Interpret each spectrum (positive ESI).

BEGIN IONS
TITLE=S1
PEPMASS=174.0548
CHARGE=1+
90.9048 3
128.0493 100 C9H6N+ (loss of CH2O2)
129.0504 10
138.9518 2
146.0595 36 C9H8NO+ (loss of CO)
147.0633 5
END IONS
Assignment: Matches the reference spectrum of 2-quinolinecarboxylic acid. Formula C10H7NO2, ion [M+H]+, structure O=C(O)c1ccc2ccccc2n1. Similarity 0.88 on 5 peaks. tR 1.5 min.

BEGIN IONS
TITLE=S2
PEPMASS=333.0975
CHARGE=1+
107.0499 3
109.0640 3
121.0656 5 C8H9O+
123.0439 6
131.0482 3
142.0853 3
145.0648 4 C10H9O+
147.0421 5
157.0652 2
160.0970 3
161.0593 4 C10H9O2+
163.0386 4 C9H7O3+
165.0697 3
167.0842 2
171.0826 10 C12H11O+
172.0786 4
177.0551 3
195.0826 11 C14H11O+
196.0834 5
199.0771 3
213.0524 4
213.0919 12 C14H13O2+
223.0753 13 C15H11O2+
224.0830 3
225.0874 3
226.0618 9
239.0664 3
241.0861 100 C15H13O3+ (loss of C2H4O4)
242.0883 15
245.0508 2
245.0808 2
269.0826 8 C16H13O4+ (loss of CH2O2 + H2O)
270.0851 3
271.1756 4
287.0936 8 C16H15O5+ (loss of CH2O2)
316.2152 3
END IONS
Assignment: Likely formula C17H16O7 ([M+H]+, ion C17H17O7+). Estimated probability 0.96. tR 3.0 min.

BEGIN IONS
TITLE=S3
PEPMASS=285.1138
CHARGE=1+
107.0494 47 C7H7O+
109.0658 10 C7H9O+
117.0699 18 C9H9+
121.0299 19 C7H5O2+
131.0491 19 C9H7O+
141.0697 10 C11H9+
144.0557 12
145.0637 30 C10H9O+
165.0713 38 C13H9+
166.0769 11
173.0591 12 C11H9O2+
178.0764 16
179.0862 41 C14H11+
180.0899 13
181.0671 13 C13H9O+
182.0730 16
183.0806 21 C13H11O+
191.0812 11
193.0654 12 C14H9O+ (loss of C3H8O3)
194.0713 10
197.0957 17 C14H13O+ (loss of C3H4O3)
202.0783 12
207.0810 43 C15H11O+ (loss of C2H6O3)
209.0986 13 C15H13O+ (loss of C2H4O3)
210.0665 37
211.0732 14
219.0796 36 C16H11O+ (loss of CH6O3)
223.0742 12 C15H11O2+ (loss of C2H6O2)
225.0910 100 C15H13O2+ (loss of C2H4O2)
226.0953 15
229.0745 11
237.0919 38 C16H13O2+ (loss of CH4O2)
239.1063 13 C16H15O2+ (loss of CH2O2)
247.0775 13
249.0925 17 C17H13O2+ (loss of 2 H2O)
267.1059 11
END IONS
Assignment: Likely formula C17H16O4 ([M+H]+, ion C17H17O4+). Estimated probability 0.71. tR 3.5 min.

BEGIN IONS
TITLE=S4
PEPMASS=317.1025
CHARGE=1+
107.0488 3
131.0484 3
145.0646 3
161.0580 4
165.0678 2
167.0852 2
179.0845 18 C14H11+
182.0690 4
183.0818 9 C13H11O+
189.0724 3
197.0963 17 C14H13O+
207.0804 24 C15H11O+
208.0824 4
210.0678 16
211.0750 17 C14H11O2+
212.0811 2
225.0910 100 C15H13O2+ (loss of C2H4O4)
226.0949 14
227.0966 2
235.0763 3
253.0864 30 C16H13O3+ (loss of CH2O2 + H2O)
254.0891 8
257.0818 43 C15H13O4+ (loss of C2H4O2)
258.0839 7
271.0982 40 C16H15O4+ (loss of CH2O2)
272.0998 6
END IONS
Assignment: Likely formula C17H16O6 ([M+H]+, ion C17H17O6+). Estimated probability 0.95. tR 3.6 min.
Possible structures for C17H16O6 [M+H]+ (probability): O=C(O)Cc1cc(Cc2ccc(O)c(CC(=O)O)c2)ccc1O, p=0.08; O=C(O)CCc1ccc(O)c(-c2cc(CC(=O)O)ccc2O)c1 (in silico), p=0.03; other, p=0.89

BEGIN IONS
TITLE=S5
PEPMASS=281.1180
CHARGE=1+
107.0490 100 C7H7O+
109.0520 5
115.0544 4 C9H7+
121.0295 6 C7H5O2+
131.0437 4
133.0649 21 C9H9O+
145.0644 30 C10H9O+
146.0686 9
147.0784 4
159.0811 18 C11H11O+
161.0602 96 C10H9O2+
161.0972 5 C11H13O+
162.0634 8
179.0874 6 C14H11+
187.0752 6 C12H11O2+ (loss of C6H6O)
188.0791 6
191.0861 12 C15H11+ (loss of C3H6O3)
192.0891 6
207.0825 6 C15H11O+ (loss of C3H6O2)
218.0702 5
219.0848 6
221.0938 14
224.0859 6
225.0923 15 C15H13O2+ (loss of C3H4O)
229.0788 6
230.0802 5
235.0733 9 C16H11O2+ (loss of C2H6O)
235.1122 6 C17H15O+ (loss of CH2O2)
237.0925 9 C16H13O2+ (loss of C2H4O)
239.1048 17 C16H15O2+ (loss of C2H2O)
243.0312 7
245.0990 5 C18H13O+ (loss of 2 H2O)
263.0704 7
263.1072 15 C18H15O2+ (loss of H2O)
279.1085 5
281.1216 19
END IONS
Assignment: Ion formula C18H17O3+; adduct and structure open. Estimated probability 1.00. tR 3.6 min.

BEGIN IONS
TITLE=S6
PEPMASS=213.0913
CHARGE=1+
91.0546 100 C7H7+
105.0341 6 C7H5O+
105.0676 13
107.0480 17 C7H7O+
108.0479 5
119.0488 44 C8H7O+ (loss of C6H6O)
120.0574 31
128.0628 5
131.0493 6 C9H7O+ (loss of C5H6O)
141.0676 9
142.0744 11
144.0407 5
151.0523 13
152.0624 79
153.0679 18
157.0640 13 C11H9O+ (loss of C3H4O)
158.0670 5
165.0697 95 C13H9+ (loss of CH4O2)
166.0763 39
167.0370 5
167.0860 34 C13H11+ (loss of CH2O2)
168.0607 5
168.0911 6
169.0629 13
170.0743 7
171.0759 5
176.0621 47
177.0693 36 C14H9+ (loss of 2 H2O)
178.0737 8
179.0589 7
181.0636 11 C13H9O+ (loss of CH4O)
194.0746 18
195.0803 23 C14H11O+ (loss of H2O)
198.0704 13
213.0916 10 C14H13O2+ precursor
END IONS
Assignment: Likely formula C14H12O2 ([M+H]+, ion C14H13O2+). Estimated probability 0.90. tR 3.9 min.
Possible structures for C14H12O2 [M+H]+ (probability): 3-[(E)-2-(4-hydroxyphenyl)ethenyl]phenol, Oc1ccc(C=Cc2cccc(O)c2)cc1, p=0.08; stilbene-4,4'-diol, Oc1ccc(C=Cc2ccc(O)cc2)cc1, p=0.07; other, p=0.85

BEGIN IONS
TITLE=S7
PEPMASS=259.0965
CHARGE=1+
91.0550 48 C7H7+
92.0559 7
95.0508 12 C6H7O+
107.0505 14 C7H7O+
111.0816 5 C7H11O+
119.0487 100 C8H7O+
120.0546 15
123.0444 8
128.0623 8
141.0725 5
144.0604 7
147.0428 6 C9H7O2+
152.0641 16
153.0703 13 C12H9+
155.0468 5
155.0870 5 C12H11+
157.0645 7 C11H9O+
161.0979 6 C11H13O+ (loss of C4H2O3)
165.0718 12 C13H9+ (loss of C2H6O4)
167.0872 26 C13H11+ (loss of C2H4O4)
169.0662 5 C12H9O+ (loss of C3H6O3)
171.0810 10 C12H11O+ (loss of C3H4O3)
176.0610 14
177.0704 27 C14H9+ (loss of CH6O4)
181.0630 8
182.0664 5
185.0977 5 C13H13O+ (loss of C2H2O3)
187.0405 5 C11H7O3+ (loss of C4H8O)
195.0797 34 C14H11O+ (loss of CH2O2 + H2O)
196.0832 8
198.0707 8
199.0765 77 C13H11O2+ (loss of C2H4O2)
199.1146 5
200.0765 12
213.0915 27 C14H13O2+ (loss of CH2O2)
END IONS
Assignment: Ion formula C15H15O4+; adduct and structure open. Estimated probability 0.99. tR 3.9 min.

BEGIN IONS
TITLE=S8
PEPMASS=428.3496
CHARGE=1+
84.0821 5 C5H10N+
93.0687 5 C7H9+
100.0786 7
107.0479 4
109.1051 4
114.0920 10 C6H12NO+
116.0684 4
119.0842 4
121.1022 5 C9H13+
135.1180 4
143.1173 7 C7H15N2O+
145.1001 4
147.0804 4
171.1503 9 C9H19N2O+
186.1554 5
187.1512 5
188.1778 5
223.0956 5
280.2306 8 C17H30NO2+
298.2385 100 C17H32NO3+
299.2437 17
335.1995 4
349.1971 4
410.3437 5
411.3250 51 C23H43N2O4+ (loss of NH3)
412.3280 25
426.2875 5
428.3522 50 C23H46N3O4+ precursor
END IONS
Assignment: Likely formula C23H45N3O4 ([M+H]+, ion C23H46N3O4+). Estimated probability 0.90. tR 4.3 min.
Possible structures for C23H45N3O4 [M+H]+ (probability): CC(=O)NCCCCNCCCNC(=O)CCCCCCCCCCCCC(=O)O (in silico), p=0.20; CC(=O)NCCCNCCCCNC(=O)CCCCCCCCCCCCC(=O)O (in silico), p=0.04; other, p=0.76

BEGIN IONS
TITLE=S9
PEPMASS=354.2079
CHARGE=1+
67.0558 3 C5H7+
84.0796 4 C5H10N+
98.0977 8 C6H12N+
107.0839 4
109.1024 4 C8H13+
121.1021 4 C9H13+
131.0856 4 C10H11+
135.1184 5 C10H15+
177.1271 5 C12H17O+
181.0854 4 C10H13O3+
202.1165 5
211.1061 4
239.1064 11 C16H15O2+
256.1091 4
258.1042 5
263.1139 6
269.1185 45 C17H17O3+ (loss of C5H11N)
270.1234 10
273.1256 5 C20H17O+ (loss of C2H11NO2)
274.1331 7
276.1176 4
281.1183 6 C18H17O3+ (loss of C4H11N)
290.1307 4
291.1421 25 C20H19O2+ (loss of C2H9NO)
292.1447 9
305.1525 6 C21H21O2+ (loss of CH7NO)
313.0275 4
323.1617 14 C21H23O3+ (loss of CH5N)
324.1709 7
354.2090 100 C22H28NO3+ precursor
END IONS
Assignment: Ion formula C22H28NO3+; adduct and structure open. Estimated probability 1.00. tR 4.6 min.

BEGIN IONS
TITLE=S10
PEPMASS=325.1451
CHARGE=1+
149.0235 4 C8H5O3+
167.0336 2
223.0764 7 C15H11O2+
224.0827 5
239.0708 2
251.0712 100 C16H11O3+ (loss of C4H10O)
252.0781 67
253.0821 12
263.0704 5 C17H11O3+ (loss of C3H10O)
265.0857 3
287.1132 2
305.1158 3
306.1183 3
307.1334 75 C20H19O3+ (loss of H2O)
308.1379 14
325.1437 23 C20H21O4+ precursor
END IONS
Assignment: Ion formula C20H21O4+; adduct and structure open. Estimated probability 1.00. tR 4.8 min.

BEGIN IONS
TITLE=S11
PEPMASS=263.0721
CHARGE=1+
115.0560 1 C9H7+
119.0835 1
124.9900 1
133.0687 1
157.0192 1
178.0782 2
179.0880 5 C14H11+ (loss of C3O3)
180.0913 1
189.0700 2 C15H9+ (loss of C2H2O3)
207.0808 8 C15H11O+ (loss of C2O2)
208.0865 2
217.0685 3
218.0730 4
221.0599 3 C15H9O2+ (loss of C2H2O)
223.0321 1
234.0700 8
235.0769 12 C16H11O2+ (loss of CO)
236.0815 2
237.0848 1
245.0650 6
246.0667 4
263.0714 100 C17H11O3+ precursor
END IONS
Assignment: Ion formula C17H11O3+; adduct and structure open. Estimated probability 1.00. tR 5.5 min.

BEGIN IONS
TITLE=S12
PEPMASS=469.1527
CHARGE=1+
82.0751 3
105.0725 3
119.0868 5 C9H11+
121.1032 4 C9H13+
135.0808 2
147.1193 2
159.1198 3
161.1270 2
165.0915 3
173.1358 4
175.1481 2
203.1866 3
205.0837 2
215.1236 3
219.1379 3
221.1393 2
237.1085 3
267.0706 5 C9H15O9+
283.0644 3
294.0516 8
295.0612 51 C17H11O5+
296.0688 23
297.0704 4
313.0717 5 C17H13O6+
349.1076 30 C21H17O5+
350.1143 8
363.1395 2
367.1193 7 C21H19O6+
409.1306 100 C23H21O7+ (loss of C2H4O2)
410.1335 29
411.1407 5 C23H23O7+ (loss of C2H2O2)
453.3387 3
467.2724 3
469.1510 34 C25H25O9+ precursor
END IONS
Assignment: Likely formula C25H24O9 ([M+H]+, ion C25H25O9+). Estimated probability 0.95. tR 5.7 min.
Possible structures for C25H24O9 [M+H]+ (probability): CC(=O)OC(C1COc2cc(O)c3c(=O)cc(-c4cccc(O)c4)oc3c21)C(C)(C)OC(C)=O (in silico), p=0.08; COc1c(-c2ccc(O)cc2)oc2c3c(ccc2c1=O)OC(C)(C)C(OC(C)=O)C3OC(C)=O, p=0.06; other, p=0.86

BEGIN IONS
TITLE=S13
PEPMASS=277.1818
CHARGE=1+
79.0551 4
81.0705 10 C6H9+
109.0663 15 C7H9O+
109.1025 7 C8H13+
110.0682 6
125.0602 4 C7H9O2+
137.0608 100 C8H9O2+
138.0634 13
161.1008 5
163.1150 4
175.0269 3
175.1125 4
205.0660 9
233.0620 4
251.0683 3
261.0594 4
262.0609 6
END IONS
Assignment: Ion formula C17H25O3+; adduct and structure open. Estimated probability 1.00. tR 6.0 min.

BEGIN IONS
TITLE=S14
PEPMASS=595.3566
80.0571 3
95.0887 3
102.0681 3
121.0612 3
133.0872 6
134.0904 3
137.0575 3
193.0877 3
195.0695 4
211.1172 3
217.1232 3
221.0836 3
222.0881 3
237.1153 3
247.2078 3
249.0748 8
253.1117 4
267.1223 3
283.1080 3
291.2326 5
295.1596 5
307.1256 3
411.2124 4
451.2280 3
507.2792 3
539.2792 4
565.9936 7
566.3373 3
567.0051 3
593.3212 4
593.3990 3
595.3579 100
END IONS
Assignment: No annotation. tR 6.9 min.

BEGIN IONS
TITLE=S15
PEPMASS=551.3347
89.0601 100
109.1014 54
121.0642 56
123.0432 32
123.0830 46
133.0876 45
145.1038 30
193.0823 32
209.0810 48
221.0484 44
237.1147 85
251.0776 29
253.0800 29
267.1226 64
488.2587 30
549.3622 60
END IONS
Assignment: No confident match or formula. tR 7.0 min.

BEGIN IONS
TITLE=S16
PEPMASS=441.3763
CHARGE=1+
95.0858 3 C7H11+
107.0861 3 C8H11+
109.1020 5 C8H13+
119.0871 4 C9H11+
121.0640 2
121.1015 6 C9H13+
123.0417 2
123.1183 4 C9H15+
133.1039 4
135.1173 7 C10H15+
137.1347 3 C10H17+
147.1181 4 C11H15+
149.0973 6 C10H13O+
149.1330 4 C11H17+
161.1338 4 C12H17+
163.1138 3 C11H15O+
163.1494 2 C12H19+
173.1360 4
177.1292 2
177.1657 6 C13H21+
187.1485 3 C14H19+
189.1658 8 C14H21+
191.1817 4 C14H23+
192.1845 2
193.0866 2
203.1806 2
205.1950 2
215.1801 3 C16H23+
233.1919 5 C16H25O+
235.1714 6 C15H23O2+
237.1087 4
261.2242 3
287.2391 14 C20H31O+
288.2432 3
423.3642 3 C30H47O+ (loss of H2O)
441.3764 100 C30H49O2+ precursor
END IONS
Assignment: Formula C30H48O2, ion [M+H]+. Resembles 11-oxo-alpha-amyrin (CC1CCC2(C)CCC3(C)C(=CC(=O)C4C5(C)CCC(O)C(C)(C)C5CCC43C)C2C1C) but not peak for peak; possibly an isomer. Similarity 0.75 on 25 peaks. tR 8.8 min.

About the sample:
Organism: Ceratotherium simum simum
Mass spectrometer: maXis
Preparation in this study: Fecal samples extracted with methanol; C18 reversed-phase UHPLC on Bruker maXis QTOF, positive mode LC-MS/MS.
Extract: methanol
Method: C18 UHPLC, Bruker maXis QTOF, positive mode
Material: feces
Study: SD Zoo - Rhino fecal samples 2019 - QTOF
Keywords: rhino, transition, fecal metabolome
